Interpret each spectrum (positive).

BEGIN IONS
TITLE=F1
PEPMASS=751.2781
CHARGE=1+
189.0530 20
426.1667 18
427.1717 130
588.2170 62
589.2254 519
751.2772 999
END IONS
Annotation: Ion C34H48NaO17+, likely [M+Na]+ of C34H48O17; structure open. (p = 0.97). RT = 267 s.
Peak assignments: 588.2170 = C28H37NaO12+•; 589.2254 = C28H38NaO12+; 751.2772 = C34H48NaO17+ precursor
Chance of each structure for C34H48O17 [M+Na]+: COc1cc(CC2COCC2Cc2cc(OC)c(OC3OC(CO)C(O)C(O)C3O)c(OC)c2)cc(OC)c1OC1OC(CO)C(O)C(O)C1O (in silico) 0.15; COc1cc(CC2C(O)CCC2c2cc(OC)c(OC3OC(CO)C(O)C(O)C3O)c(OC)c2)cc(OC)c1OC1OC(CO)C(O)C(O)C1O (in silico) 0.03; none of these 0.82

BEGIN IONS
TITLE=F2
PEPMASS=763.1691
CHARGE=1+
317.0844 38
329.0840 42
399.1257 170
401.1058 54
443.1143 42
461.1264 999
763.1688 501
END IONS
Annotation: Ion C32H36NaO20+, likely [M+Na]+ of C32H36O20; structure open. Likely class: Flavonoids. (p = 0.96). RT = 268 s.
Peak assignments: 329.0840 = C12H18NaO9+; 399.1257 = C16H24NaO10+; 401.1058 = C15H22NaO11+; 461.1264 = C17H26NaO13+; 763.1688 = C32H36NaO20+ precursor
Chance of each structure for C32H36O20 [M+Na]+: CC(O)(CC(=O)O)CC(=O)OCC1OC(Oc2c(-c3ccc(O)c(O)c3)oc3cc(O)cc(O)c3c2=O)C(OC2OCC(O)(CO)C2O)C(O)C1O (in silico) 0.10; none of these 0.90

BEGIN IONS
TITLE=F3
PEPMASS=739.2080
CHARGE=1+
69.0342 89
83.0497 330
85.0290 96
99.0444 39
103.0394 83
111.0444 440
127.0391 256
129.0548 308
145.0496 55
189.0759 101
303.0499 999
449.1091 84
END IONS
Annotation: Ion C33H39O19+, likely [M+H]+ of C33H38O19; structure open. Likely class: Flavonoids. (p = 0.99). RT = 274 s.
Peak assignments: 69.0342 = C4H5O+; 83.0497 = C5H7O+; 85.0290 = C4H5O2+; 103.0394 = C4H7O3+; 111.0444 = C6H7O2+; 127.0391 = C6H7O3+; 129.0548 = C6H9O3+; 145.0496 = C6H9O4+; 189.0759 = C8H13O5+; 303.0499 = C15H11O7+; 449.1091 = C21H21O11+

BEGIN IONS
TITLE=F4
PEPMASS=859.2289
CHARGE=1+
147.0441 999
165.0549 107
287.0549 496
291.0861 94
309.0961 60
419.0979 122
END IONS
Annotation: The ion is C40H43O21+. Likely class: Flavonoids. (p = 0.98). RT = 267 s.
Peak assignments: 147.0441 = C9H7O2+; 165.0549 = C9H9O3+; 287.0549 = C15H11O6+; 291.0861 = C15H15O6+; 419.0979 = C20H19O10+

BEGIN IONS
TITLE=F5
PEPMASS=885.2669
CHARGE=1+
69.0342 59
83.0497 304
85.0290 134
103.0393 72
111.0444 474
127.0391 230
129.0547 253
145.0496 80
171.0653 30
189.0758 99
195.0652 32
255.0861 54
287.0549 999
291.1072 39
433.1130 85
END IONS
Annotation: The ion is C39H49O23+. (p = 0.98). RT = 272 s.
Peak assignments: 69.0342 = C4H5O+; 83.0497 = C5H7O+; 85.0290 = C4H5O2+; 103.0393 = C4H7O3+; 111.0444 = C6H7O2+; 127.0391 = C6H7O3+; 129.0547 = C6H9O3+; 145.0496 = C6H9O4+; 189.0758 = C8H13O5+; 255.0861 = C12H15O6+; 287.0549 = C15H11O6+; 433.1130 = C21H21O10+

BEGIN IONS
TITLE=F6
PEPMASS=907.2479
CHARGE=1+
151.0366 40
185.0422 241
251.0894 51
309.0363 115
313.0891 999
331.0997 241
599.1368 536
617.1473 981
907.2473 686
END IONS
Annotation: Ion C39H48NaO23+, likely [M+Na]+ of C39H48O23; structure open. Likely class: Flavonoids. (p = 0.95). RT = 273 s.
Peak assignments: 151.0366 = C6H8NaO3+; 185.0422 = C6H10NaO5+; 251.0894 = C11H16NaO5+; 309.0363 = C15H10NaO6+; 313.0891 = C12H18NaO8+; 331.0997 = C12H20NaO9+; 599.1368 = C27H28NaO14+; 617.1473 = C27H30NaO15+; 907.2473 = C39H48NaO23+ precursor

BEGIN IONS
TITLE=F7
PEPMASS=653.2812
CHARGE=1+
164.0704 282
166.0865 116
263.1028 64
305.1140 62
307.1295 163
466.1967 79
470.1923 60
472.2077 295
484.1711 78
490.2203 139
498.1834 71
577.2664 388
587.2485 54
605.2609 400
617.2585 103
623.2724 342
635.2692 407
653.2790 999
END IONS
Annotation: Ion C32H36F3N8O4+; neutral C32H35F3N8O4, RDBE 18; structure open. RT = 268 s.
Peak assignments: 164.0704 = C9H10NO2+; 166.0865 = C9H12NO2+; 498.1834 = C29H25FN3O4+; 587.2485 = C31H30F3N8O+ loss of CH6O3; 605.2609 = C31H32F3N8O2+ loss of CH4O2; 617.2585 = C32H32F3N8O2+ loss of 2 H2O; 623.2724 = C31H34F3N8O3+ loss of CH2O; 635.2692 = C32H34F3N8O3+ loss of H2O; 653.2790 = C32H36F3N8O4+ precursor

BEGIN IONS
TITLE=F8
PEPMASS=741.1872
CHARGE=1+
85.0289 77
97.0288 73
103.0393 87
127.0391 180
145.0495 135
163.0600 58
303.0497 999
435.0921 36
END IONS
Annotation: Ion C32H37O20+, likely [M+H]+ of C32H36O20; structure open. Likely class: Flavonoids. (p = 0.93). RT = 266 s.
Peak assignments: 85.0289 = C4H5O2+; 97.0288 = C5H5O2+; 103.0393 = C4H7O3+; 127.0391 = C6H7O3+; 145.0495 = C6H9O4+; 163.0600 = C6H11O5+; 303.0497 = C15H11O7+

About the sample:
Species: Asplenium musifolium
Mass spectrometer: Orbitrap Fusion
Material: leaf
Setting: botanical garden, adult live plants
Study: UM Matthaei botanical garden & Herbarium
